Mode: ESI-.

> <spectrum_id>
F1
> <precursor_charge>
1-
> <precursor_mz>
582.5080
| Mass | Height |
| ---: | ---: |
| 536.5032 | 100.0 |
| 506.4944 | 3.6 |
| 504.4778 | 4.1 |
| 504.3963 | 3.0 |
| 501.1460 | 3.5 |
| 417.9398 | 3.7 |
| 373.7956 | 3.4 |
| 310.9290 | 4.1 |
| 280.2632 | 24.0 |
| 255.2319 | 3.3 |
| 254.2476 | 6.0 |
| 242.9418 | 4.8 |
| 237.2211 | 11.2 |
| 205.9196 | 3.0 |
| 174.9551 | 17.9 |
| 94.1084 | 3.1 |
Composition C35H68NO5-; not identified further. RT = 453 s CE 35.
Peak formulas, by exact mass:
m/z 536.5032 C34H66NO3-
m/z 504.4778 C33H62NO2-
m/z 280.2632 C18H34NO-
m/z 254.2476 C16H32NO-
m/z 237.2211 C16H29O-

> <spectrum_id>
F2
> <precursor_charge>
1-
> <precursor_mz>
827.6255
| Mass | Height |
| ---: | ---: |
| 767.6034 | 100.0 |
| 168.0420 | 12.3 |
Level 3: SM 40:3;O2 | C45H87N2O6P | [M+HCOO]-. RT = 455 s CE 35.
Peak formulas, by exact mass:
m/z 767.6034 C44H84N2O6P-
m/z 168.0420 C4H11NO4P-

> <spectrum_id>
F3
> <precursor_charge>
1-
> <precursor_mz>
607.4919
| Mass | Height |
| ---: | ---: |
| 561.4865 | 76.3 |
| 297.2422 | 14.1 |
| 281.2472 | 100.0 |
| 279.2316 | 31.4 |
Composition C37H67O6-; not identified further. RT = 453 s CE 35.
Peak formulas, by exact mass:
m/z 561.4865 C36H65O4-
m/z 297.2422 C18H33O3-
m/z 281.2472 C18H33O2-
m/z 279.2316 C18H31O2-

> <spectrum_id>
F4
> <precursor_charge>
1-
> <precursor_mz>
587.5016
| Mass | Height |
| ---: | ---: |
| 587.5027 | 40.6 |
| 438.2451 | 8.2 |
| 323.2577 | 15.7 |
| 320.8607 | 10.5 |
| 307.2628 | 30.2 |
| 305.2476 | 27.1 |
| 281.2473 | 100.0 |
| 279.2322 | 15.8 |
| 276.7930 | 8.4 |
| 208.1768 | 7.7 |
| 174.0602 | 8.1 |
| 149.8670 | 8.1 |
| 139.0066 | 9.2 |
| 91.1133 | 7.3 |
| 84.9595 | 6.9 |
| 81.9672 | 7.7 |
Composition C38H67O4-; not identified further. RT = 454 s CE 35.
Peak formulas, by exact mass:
m/z 587.5027 precursor
m/z 323.2577 C20H35O3-
m/z 307.2628 C20H35O2-
m/z 305.2476 C20H33O2-
m/z 281.2473 C18H33O2-
m/z 279.2322 C18H31O2-

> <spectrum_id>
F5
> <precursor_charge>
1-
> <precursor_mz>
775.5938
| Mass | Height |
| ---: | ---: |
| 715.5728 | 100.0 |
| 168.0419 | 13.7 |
[M+HCOO]- of SM 36:1;O2, C41H83N2O6P. RT = 454 s CE 35.
Peak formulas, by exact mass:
m/z 715.5728 C40H80N2O6P-
m/z 168.0419 C4H11NO4P-

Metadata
Sample origin: Homo sapiens
Acquired on: Obitrap ID-X Tribrid
Run details: time: 872 days post-mortem; decomposition stage: Skeletonised; material: tibial bone; method: HILIC, negative ESI, metabolomics; clinical group: deceased body donor
Project: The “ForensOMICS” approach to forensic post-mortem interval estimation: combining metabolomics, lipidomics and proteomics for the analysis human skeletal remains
